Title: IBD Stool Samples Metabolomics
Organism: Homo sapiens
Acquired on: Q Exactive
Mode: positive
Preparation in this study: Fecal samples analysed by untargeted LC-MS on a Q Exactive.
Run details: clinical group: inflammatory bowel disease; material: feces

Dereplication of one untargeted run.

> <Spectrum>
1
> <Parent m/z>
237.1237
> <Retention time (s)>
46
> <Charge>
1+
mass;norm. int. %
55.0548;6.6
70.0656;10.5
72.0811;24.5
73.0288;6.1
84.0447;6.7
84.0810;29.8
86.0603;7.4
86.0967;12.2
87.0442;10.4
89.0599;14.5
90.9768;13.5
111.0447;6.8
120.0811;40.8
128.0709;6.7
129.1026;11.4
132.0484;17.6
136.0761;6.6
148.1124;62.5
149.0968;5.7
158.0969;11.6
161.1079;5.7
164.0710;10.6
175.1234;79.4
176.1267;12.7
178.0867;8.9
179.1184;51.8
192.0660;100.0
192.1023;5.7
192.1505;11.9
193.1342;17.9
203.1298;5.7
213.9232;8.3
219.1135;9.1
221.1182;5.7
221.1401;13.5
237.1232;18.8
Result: Fragments: 192.0660 C10H10NO3+, 179.1184 C10H15N2O+, 175.1234 C11H15N2+, 148.1124 C10H14N+. The ion is C12H17N2O3+. Estimated probability 0.98.
Chance of each structure for C12H18N2O4 [M+H-H2O]+: pyrraline, NC(CCCCn1c(C=O)ccc1CO)C(=O)O, p=15%; none of these, p=85%

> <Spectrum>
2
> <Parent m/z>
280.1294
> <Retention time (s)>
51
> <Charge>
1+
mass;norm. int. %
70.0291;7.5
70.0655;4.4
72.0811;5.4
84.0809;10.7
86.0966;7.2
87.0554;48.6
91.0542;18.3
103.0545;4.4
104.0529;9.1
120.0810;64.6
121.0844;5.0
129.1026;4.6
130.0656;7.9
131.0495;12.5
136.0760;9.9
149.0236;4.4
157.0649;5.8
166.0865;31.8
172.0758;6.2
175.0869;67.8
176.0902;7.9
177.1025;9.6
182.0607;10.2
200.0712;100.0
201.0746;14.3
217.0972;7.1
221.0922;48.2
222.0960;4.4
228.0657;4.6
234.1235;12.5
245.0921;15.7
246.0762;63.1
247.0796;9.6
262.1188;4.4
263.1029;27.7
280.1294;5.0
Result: [M+H]+, C13H17N3O4, NC(=O)CC(N)C(=O)NC(Cc1ccccc1)C(=O)O, asparaginyl-phenylalanine [level 2]

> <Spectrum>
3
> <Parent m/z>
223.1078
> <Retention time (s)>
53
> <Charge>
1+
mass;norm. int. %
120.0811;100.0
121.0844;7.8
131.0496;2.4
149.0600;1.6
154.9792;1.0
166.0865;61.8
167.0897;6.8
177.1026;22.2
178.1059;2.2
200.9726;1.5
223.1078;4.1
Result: Neutral losses: CH2O2 (formic acid (or H2O + CO)) to 177.1026. Diagnostic: 120.0811 phenylalanine immonium. [M+H]+ of Glycyl-L-phenylalanine (C11H14N2O3); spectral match. NCC(=O)NC(Cc1ccccc1)C(=O)O

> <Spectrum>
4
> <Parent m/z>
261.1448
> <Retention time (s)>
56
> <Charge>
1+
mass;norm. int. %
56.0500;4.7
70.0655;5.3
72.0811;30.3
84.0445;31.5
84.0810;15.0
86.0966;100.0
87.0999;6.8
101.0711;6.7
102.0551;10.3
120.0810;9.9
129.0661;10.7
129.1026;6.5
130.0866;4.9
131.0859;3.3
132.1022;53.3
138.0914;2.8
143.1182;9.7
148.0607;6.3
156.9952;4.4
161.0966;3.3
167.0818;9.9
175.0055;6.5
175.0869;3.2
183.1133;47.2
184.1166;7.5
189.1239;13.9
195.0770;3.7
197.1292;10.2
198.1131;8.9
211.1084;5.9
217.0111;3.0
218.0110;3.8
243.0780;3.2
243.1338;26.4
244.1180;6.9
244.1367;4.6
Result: Fragments: 243.1338 C11H19N2O4+, 183.1133 C9H15N2O2+, 132.1022 C6H14NO2+, 86.0966 C5H12N+, 84.0445 C4H6NO+, 72.0811 C4H10N+. Ion C11H21N2O5+, likely [M+H]+ of C11H20N2O5; structure open. Estimated probability 0.99.
Chance of each structure for C11H20N2O5 [M+H]+: Glu-Leu, CC(C)CC(NC(=O)C(N)CCC(=O)O)C(=O)O, p=6%; gamma-Glutamylleucine, CC(C)CC(NC(=O)CCC(N)C(=O)O)C(=O)O, p=4%; glutamylisoleucine, CCC(C)C(NC(=O)C(N)CCC(=O)O)C(=O)O, p=3%; none of these, p=87%

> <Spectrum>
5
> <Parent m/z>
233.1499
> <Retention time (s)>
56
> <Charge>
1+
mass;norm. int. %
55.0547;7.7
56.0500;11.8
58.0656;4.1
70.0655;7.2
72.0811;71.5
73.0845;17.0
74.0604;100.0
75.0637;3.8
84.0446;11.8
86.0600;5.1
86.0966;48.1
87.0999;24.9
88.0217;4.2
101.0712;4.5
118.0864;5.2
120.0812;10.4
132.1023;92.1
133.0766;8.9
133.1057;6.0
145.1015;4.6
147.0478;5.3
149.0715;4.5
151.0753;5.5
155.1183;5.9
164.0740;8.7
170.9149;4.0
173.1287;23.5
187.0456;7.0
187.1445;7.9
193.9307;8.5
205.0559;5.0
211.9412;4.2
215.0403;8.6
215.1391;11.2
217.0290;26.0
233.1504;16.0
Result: The ion is C10H21N2O4+. Class: Carboxylic acids and derivatives. Estimated probability 1.00.

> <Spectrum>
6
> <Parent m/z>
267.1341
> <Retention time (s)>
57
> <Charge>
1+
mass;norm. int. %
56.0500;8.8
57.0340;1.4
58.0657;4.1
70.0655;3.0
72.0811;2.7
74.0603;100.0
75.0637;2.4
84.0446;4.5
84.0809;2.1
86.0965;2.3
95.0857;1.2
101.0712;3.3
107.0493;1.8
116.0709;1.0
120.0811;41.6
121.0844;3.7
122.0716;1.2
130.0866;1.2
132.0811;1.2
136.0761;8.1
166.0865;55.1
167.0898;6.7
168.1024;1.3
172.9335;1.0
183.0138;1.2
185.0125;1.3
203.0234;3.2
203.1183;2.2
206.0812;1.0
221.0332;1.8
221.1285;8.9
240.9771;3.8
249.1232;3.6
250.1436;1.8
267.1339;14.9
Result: Marker ions: 120.0811 phenylalanine immonium. C13H18N2O4, seen as [M+H]+. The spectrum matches H-Thr-Phe-OH, CC(O)C(N)C(=O)NC(Cc1ccccc1)C(=O)O (MSI level 2). Belongs to Organic acids and derivatives / Carboxylic acids and derivatives.

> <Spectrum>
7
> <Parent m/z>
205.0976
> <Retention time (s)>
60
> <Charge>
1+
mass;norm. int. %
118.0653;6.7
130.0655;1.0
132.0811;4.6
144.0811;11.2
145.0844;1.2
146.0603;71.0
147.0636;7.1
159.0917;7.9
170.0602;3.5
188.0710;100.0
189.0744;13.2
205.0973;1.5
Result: Losses: H3N (ammonia) to 188.0710. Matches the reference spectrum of Tryptophan. Formula C11H12N2O2, ion [M+H]+, structure NC(Cc1c[nH]c2ccccc12)C(=O)O. Could also be O=C(O)CNCc1c[nH]c2ccccc12. (Indoles and derivatives)

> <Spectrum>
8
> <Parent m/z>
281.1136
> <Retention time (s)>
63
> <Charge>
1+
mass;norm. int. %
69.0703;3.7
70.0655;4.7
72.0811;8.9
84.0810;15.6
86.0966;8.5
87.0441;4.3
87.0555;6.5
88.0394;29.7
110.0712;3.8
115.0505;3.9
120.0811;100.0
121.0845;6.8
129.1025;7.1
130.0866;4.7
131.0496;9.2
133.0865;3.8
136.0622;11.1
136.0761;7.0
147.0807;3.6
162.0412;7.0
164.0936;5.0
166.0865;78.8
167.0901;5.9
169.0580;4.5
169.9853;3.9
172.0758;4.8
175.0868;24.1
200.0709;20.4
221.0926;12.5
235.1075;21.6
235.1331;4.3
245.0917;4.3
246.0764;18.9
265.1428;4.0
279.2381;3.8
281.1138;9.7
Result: Assigned ions: 166.0865 C9H12NO2+, 120.0811 C8H10N+, 88.0394 C3H6NO2+. C13H16N2O5, [M+H]+: Asp-Phe or an isomer (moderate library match). NC(CC(=O)O)C(O)=NC(Cc1ccccc1)C(=O)O. Class: Organic acids and derivatives > Carboxylic acids and derivatives.

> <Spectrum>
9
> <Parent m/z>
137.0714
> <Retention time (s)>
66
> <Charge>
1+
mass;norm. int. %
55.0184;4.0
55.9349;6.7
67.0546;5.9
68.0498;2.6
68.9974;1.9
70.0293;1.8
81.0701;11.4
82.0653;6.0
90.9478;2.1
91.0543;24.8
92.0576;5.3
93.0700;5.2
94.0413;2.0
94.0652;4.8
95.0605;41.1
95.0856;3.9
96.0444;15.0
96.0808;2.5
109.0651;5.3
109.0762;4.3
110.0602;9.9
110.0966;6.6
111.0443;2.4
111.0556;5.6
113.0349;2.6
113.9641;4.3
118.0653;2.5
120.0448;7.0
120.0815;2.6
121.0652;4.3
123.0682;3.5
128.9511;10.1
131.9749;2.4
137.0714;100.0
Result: Peaks explained: 96.0444 C5H6NO+, 95.0605 C5H7N2+. The ion is C7H9N2O+. Estimated probability 0.91.

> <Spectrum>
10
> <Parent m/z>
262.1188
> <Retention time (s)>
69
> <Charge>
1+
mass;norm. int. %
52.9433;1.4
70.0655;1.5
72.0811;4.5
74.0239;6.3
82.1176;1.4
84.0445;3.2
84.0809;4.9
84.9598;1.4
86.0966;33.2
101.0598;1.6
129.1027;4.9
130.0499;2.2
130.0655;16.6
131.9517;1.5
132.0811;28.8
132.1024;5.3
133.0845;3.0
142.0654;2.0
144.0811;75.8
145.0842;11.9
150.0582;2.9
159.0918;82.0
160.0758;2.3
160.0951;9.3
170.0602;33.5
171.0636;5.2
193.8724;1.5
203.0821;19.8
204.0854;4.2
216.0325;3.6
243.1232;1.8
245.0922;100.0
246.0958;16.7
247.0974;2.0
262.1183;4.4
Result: Peaks explained: 245.0922 C13H13N2O3+, 159.0918 C10H11N2+, 144.0811 C10H10N+. Tentative: Trp-gly (C13H15N3O3, [M+H]+), NC(Cc1c[nH]c2ccccc12)C(=O)NCC(=O)O, or a close isomer. Compound class: Carboxylic acids and derivatives.

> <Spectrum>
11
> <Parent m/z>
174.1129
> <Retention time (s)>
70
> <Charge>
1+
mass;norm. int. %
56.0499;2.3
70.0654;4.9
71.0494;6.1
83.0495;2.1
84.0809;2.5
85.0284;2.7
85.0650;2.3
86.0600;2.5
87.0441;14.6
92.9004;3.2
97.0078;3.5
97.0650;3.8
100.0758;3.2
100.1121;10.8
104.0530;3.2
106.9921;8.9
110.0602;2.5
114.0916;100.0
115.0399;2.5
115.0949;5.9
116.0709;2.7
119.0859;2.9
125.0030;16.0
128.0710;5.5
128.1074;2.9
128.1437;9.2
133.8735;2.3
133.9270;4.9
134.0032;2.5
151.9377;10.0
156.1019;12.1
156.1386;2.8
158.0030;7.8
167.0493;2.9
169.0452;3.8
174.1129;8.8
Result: Peaks explained: 156.1019 C8H14NO2+, 114.0916 C6H12NO+, 87.0441 C4H7O2+. The ion is C8H16NO3+. May be an in-source fragment. Estimated probability 0.96.

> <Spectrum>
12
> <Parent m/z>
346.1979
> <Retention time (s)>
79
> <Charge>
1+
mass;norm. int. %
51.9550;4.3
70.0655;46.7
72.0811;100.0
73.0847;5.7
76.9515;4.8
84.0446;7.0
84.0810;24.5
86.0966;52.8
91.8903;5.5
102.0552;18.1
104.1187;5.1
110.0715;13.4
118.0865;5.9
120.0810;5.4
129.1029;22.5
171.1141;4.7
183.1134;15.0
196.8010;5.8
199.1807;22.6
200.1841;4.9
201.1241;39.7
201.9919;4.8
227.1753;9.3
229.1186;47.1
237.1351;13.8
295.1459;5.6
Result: Assigned ions: 86.0966 C5H12N+, 72.0811 C4H10N+. Ion C15H28N3O6+, likely [M+H]+ of C15H27N3O6; structure open. Estimated probability 0.96.

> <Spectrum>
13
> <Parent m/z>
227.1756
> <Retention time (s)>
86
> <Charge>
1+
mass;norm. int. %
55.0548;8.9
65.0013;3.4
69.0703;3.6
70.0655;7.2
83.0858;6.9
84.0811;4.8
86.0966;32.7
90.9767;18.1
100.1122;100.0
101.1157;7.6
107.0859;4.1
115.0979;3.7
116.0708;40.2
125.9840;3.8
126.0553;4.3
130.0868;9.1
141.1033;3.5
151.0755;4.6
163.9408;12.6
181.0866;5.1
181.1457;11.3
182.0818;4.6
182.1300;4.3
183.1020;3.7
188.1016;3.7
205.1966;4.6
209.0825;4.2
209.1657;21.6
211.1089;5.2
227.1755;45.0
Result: Main product ions: 209.1657 C12H21N2O+, 116.0708 C5H10NO2+, 100.1122 C6H14N+, 86.0966 C5H12N+. The ion is C12H23N2O2+. Estimated probability 0.94.

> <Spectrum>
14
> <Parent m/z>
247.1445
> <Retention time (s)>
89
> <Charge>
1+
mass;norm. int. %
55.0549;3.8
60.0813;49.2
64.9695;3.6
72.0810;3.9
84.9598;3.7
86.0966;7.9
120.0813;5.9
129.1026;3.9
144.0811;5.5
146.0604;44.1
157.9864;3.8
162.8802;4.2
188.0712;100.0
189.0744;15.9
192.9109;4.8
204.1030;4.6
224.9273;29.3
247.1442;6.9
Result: Losses: C3H9N (trimethylamine) to 188.0712. Diagnostic: 60.0813 protonated trimethylamine. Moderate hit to Hypaphorine, C[N+](C)(C)C(Cc1c[nH]c2ccccc12)C(=O)[O-]; C14H18N2O2 as [M+H]+. The formula is firmer than the structure. Class: Organic acids and derivatives > Carboxylic acids and derivatives.

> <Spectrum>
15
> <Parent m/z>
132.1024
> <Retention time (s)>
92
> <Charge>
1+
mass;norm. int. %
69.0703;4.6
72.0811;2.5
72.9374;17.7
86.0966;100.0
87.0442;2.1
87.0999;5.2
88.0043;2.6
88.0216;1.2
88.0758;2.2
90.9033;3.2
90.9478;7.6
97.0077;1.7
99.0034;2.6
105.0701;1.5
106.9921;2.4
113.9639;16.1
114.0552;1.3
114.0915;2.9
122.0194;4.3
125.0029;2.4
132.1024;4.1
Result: Peaks explained: 86.0966 C5H12N+, 69.0703 C5H9+. Ion C6H14NO2+, likely [M+H]+ of C6H13NO2; structure open. Class: Carboxylic acids and derivatives. Estimated probability 0.99.
Chance of each structure for C6H13NO2 [M+H]+: Leucine, CC(C)CC(N)C(=O)O, p=29%; Isoleucine, CCC(C)C(N)C(=O)O, p=12%; Norleucine, CCCCC(N)C(=O)O, p=5%; none of these, p=54%

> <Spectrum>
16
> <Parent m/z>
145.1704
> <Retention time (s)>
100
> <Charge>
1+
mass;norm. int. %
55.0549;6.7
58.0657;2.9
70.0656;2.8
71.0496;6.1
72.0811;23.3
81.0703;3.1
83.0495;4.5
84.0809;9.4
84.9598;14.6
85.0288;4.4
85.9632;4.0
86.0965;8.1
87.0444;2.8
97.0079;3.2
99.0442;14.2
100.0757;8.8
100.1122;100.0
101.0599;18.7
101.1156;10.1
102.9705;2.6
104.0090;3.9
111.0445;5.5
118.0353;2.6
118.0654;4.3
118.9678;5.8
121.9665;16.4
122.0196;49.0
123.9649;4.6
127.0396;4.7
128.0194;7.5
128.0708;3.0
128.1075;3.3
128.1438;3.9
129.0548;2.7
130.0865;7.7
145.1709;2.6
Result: Fragments: 100.1122 C6H14N+, 86.0965 C5H12N+, 72.0811 C4H10N+, 55.0549 C4H7+. Ion C8H21N2+, likely [M+H]+ of C8H20N2; structure open. Class: Organonitrogen compounds. Estimated probability 0.92.

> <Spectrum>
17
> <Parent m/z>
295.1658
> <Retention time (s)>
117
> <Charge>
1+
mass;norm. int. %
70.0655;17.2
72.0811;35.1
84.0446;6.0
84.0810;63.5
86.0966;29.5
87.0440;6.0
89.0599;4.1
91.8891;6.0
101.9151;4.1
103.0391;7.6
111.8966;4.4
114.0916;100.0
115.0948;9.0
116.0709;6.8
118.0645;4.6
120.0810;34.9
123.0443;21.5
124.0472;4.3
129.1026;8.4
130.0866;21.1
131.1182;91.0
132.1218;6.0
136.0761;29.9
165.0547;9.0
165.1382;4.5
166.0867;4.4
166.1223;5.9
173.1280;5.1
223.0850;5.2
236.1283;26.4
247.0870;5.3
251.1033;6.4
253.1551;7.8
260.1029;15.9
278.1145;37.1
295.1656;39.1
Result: Fragment formulas: 131.1182 C6H15N2O+, 114.0916 C6H12NO+. Ion C15H23N2O4+, likely [M+H]+ of C15H22N2O4; structure open. Estimated probability 0.95.
Chance of each structure for C15H22N2O4 [M+H]+: CC(=O)NCCCCNC(=O)CCc1ccc(O)c(O)c1 (in silico), p=14%; 2-(6-aminohexanoylamino)-3-(4-hydroxyphenyl)propanoic acid, NCCCCCC(=O)NC(Cc1ccc(O)cc1)C(=O)O, p=4%; none of these, p=82%

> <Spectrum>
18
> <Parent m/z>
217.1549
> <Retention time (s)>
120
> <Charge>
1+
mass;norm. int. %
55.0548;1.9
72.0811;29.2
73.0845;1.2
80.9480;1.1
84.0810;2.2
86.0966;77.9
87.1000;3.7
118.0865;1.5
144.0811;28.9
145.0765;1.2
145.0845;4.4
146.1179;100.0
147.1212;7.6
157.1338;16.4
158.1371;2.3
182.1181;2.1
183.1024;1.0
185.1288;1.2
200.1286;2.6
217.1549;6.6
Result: Main product ions: 146.1179 C7H16NO2+, 86.0966 C5H12N+. Ion C10H21N2O3+, likely [M+H]+ of C10H20N2O3; structure open. Class: Carboxylic acids and derivatives. Estimated probability 0.98.
Chance of each structure for C10H20N2O3 [M+H]+: Valylvaline, CC(C)C(N)C(=O)NC(C(=O)O)C(C)C, p=17%; none of these, p=83%
